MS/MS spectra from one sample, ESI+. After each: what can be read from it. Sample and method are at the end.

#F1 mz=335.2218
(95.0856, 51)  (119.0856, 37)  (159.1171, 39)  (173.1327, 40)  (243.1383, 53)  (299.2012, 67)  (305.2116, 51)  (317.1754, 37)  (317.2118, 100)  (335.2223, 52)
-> Composition C20H31O4+; not identified further. RT 472 s.
Peak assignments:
335.2223: precursor
317.2118: C20H29O3+ (H2O lost)
305.2116: C19H29O3+ (CH2O lost)
299.2012: C20H27O2+ (2 H2O lost)
173.1327: C13H17+ (C7H14O4 lost)
159.1171: C12H15+ (C8H16O4 lost)
119.0856: C9H11+
95.0856: C7H11+

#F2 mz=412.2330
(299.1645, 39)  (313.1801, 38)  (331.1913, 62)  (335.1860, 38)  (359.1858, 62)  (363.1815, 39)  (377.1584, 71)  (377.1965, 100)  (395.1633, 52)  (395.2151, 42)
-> Likely formula C21H30O7 ([M+NH4]+, ion C21H34NO7+). RT 466 s.
Peak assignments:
377.1965: C21H29O6+ (H2O + NH3 lost)
363.1815: C20H27O6+ (CH7NO lost)
359.1858: C21H27O5+ (2 H2O + NH3 lost)
335.1860: C19H27O5+ (C2H7NO2 lost)
331.1913: C20H27O4+ (CH7NO3 lost)
313.1801: C20H25O3+ (CH9NO4 lost)
299.1645: C19H23O3+ (C2H11NO4 lost)

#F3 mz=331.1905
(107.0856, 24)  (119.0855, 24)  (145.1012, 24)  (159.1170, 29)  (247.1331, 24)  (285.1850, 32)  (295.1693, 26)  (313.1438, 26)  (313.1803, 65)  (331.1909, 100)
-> Composition C20H27O4+; not identified further. RT 472 s.
Peak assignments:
331.1909: precursor
313.1803: C20H25O3+ (H2O lost)
295.1693: C20H23O2+ (2 H2O lost)
285.1850: C19H25O2+ (CH2O2 lost)
247.1331: C15H19O3+ (C5H8O lost)
159.1170: C12H15+ (C8H12O4 lost)
145.1012: C11H13+ (C9H14O4 lost)
119.0855: C9H11+
107.0856: C8H11+

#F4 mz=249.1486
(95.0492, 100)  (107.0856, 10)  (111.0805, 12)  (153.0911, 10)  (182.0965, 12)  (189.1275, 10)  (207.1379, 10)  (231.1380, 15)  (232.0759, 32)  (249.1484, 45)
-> Composition C15H21O3+; not identified further. RT 469 s.
Peak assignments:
249.1484: precursor
231.1380: C15H19O2+ (H2O lost)
207.1379: C13H19O2+ (C2H2O lost)
189.1275: C13H17O+ (C2H4O2 lost)
153.0911: C9H13O2+ (C6H8O lost)
111.0805: C7H11O+ (C8H10O2 lost)
107.0856: C8H11+ (C7H10O3 lost)
95.0492: C6H7O+ (C9H14O2 lost)

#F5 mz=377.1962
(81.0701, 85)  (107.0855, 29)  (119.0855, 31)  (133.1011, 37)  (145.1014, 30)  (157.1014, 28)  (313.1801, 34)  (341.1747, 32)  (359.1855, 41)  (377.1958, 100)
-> Likely formula C21H28O6 ([M+H]+, ion C21H29O6+). RT 471 s.
Peak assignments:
377.1958: precursor
359.1855: C21H27O5+ (H2O lost)
341.1747: C21H25O4+ (2 H2O lost)
313.1801: C20H25O3+ (CH2O2 + H2O lost)
157.1014: C12H13+
145.1014: C11H13+
133.1011: C10H13+
119.0855: C9H11+
107.0855: C8H11+
81.0701: C6H9+

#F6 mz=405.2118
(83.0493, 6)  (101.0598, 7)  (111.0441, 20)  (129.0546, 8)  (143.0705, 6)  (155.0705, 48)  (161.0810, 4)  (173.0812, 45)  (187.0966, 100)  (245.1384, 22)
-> Likely formula C19H32O9 ([M+H]+, ion C19H33O9+). RT 472 s.
Peak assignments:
245.1384: C12H21O5+ (C7H12O4 lost)
187.0966: C9H15O4+
173.0812: C8H13O4+
161.0810: C7H13O4+
155.0705: C8H11O3+
143.0705: C7H11O3+
129.0546: C6H9O3+
111.0441: C6H7O2+
101.0598: C5H9O2+
83.0493: C5H7O+

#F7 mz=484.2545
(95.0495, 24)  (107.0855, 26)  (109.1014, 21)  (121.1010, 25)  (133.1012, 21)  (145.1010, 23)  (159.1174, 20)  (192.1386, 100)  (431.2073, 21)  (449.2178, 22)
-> Composition C24H38NO9+; not identified further. RT 475 s.
Peak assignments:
449.2178: C24H33O8+ (H2O + NH3 lost)
431.2073: C24H31O7+ (2 H2O + NH3 lost)
192.1386: C12H18NO+
159.1174: C12H15+
145.1010: C11H13+
133.1012: C10H13+
121.1010: C9H13+
109.1014: C8H13+
107.0855: C8H11+
95.0495: C6H7O+

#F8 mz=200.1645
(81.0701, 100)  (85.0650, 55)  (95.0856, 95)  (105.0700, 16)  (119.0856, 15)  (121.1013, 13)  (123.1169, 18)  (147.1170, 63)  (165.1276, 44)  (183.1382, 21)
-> Composition C11H22NO2+; not identified further. RT 466 s.
Peak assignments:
183.1382: C11H19O2+ (NH3 lost)
165.1276: C11H17O+ (H2O + NH3 lost)
147.1170: C11H15+ (2 H2O + NH3 lost)
123.1169: C9H15+ (C2H7NO2 lost)
121.1013: C9H13+ (C2H9NO2 lost)
119.0856: C9H11+ (C2H11NO2 lost)
105.0700: C8H9+ (C3H13NO2 lost)
95.0856: C7H11+ (C4H11NO2 lost)
85.0650: C5H9O+ (C6H13NO lost)
81.0701: C6H9+ (C5H13NO2 lost)

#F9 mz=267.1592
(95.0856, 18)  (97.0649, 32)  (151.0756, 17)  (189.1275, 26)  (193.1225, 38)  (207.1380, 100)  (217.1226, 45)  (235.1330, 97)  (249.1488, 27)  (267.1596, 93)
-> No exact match. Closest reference: Methyl jasmonate, CCC=CCC1C(=O)CCC1CC(=O)OC ([M+H]+ 225.1485), shifted by +42.0106 (+C2H2O). Formula C15H22O4, [M+H]+. The formula is firmer than the structure. RT 474 s.
Peak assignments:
267.1596: precursor
249.1488: C15H21O3+ (H2O lost)
235.1330: C14H19O3+ (CH4O lost)
217.1226: C14H17O2+ (CH6O2 lost)
207.1380: C13H19O2+ (C2H4O2 lost)
193.1225: C12H17O2+ (C3H6O2 lost)
189.1275: C13H17O+ (C2H6O3 lost)
151.0756: C9H11O2+ (C6H12O2 lost)
97.0649: C6H9O+ (C9H14O3 lost)
95.0856: C7H11+ (C8H12O4 lost)

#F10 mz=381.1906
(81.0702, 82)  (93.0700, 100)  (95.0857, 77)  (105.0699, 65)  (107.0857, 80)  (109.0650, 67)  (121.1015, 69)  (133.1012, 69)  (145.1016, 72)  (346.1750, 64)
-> Likely formula C20H28O7 ([M+H]+, ion C20H29O7+). RT 475 s.
Peak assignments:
145.1016: C11H13+
133.1012: C10H13+
121.1015: C9H13+
109.0650: C7H9O+
107.0857: C8H11+
105.0699: C8H9+
95.0857: C7H11+
93.0700: C7H9+
81.0702: C6H9+

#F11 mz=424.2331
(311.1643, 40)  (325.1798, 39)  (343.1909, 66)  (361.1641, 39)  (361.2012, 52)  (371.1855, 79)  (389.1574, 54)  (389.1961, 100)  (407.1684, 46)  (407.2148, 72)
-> Likely formula C22H30O7 ([M+NH4]+, ion C22H34NO7+). RT 468 s.
Peak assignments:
389.1961: C22H29O6+ (H2O + NH3 lost)
371.1855: C22H27O5+ (2 H2O + NH3 lost)
361.2012: C21H29O5+ (CH5NO2 lost)
361.1641: C20H25O6+ (C2H9NO lost)
343.1909: C21H27O4+ (CH7NO3 lost)
325.1798: C21H25O3+ (CH9NO4 lost)
311.1643: C20H23O3+ (C2H11NO4 lost)

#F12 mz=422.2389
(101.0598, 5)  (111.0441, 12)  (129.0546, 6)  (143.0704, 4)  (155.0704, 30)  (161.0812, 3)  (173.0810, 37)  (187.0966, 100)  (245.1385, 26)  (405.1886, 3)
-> Likely formula C19H32O9 ([M+NH4]+, ion C19H36NO9+). RT 473 s.
Peak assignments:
245.1385: C12H21O5+ (C7H15NO4 lost)
187.0966: C9H15O4+
173.0810: C8H13O4+
155.0704: C8H11O3+
143.0704: C7H11O3+
129.0546: C6H9O3+
111.0441: C6H7O2+
101.0598: C5H9O2+

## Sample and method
Source given for the study: environmental samples
Acquired on: Q Exactive
Preparation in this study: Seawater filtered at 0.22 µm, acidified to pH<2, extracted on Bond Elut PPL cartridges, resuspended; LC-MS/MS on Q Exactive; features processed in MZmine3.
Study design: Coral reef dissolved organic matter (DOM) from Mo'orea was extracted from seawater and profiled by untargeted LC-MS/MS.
Setting: coral reef, Mo'orea
Method: Q Exactive LC-MS/MS, PPL extract
Material: seawater DOM (PPL extract)
Project: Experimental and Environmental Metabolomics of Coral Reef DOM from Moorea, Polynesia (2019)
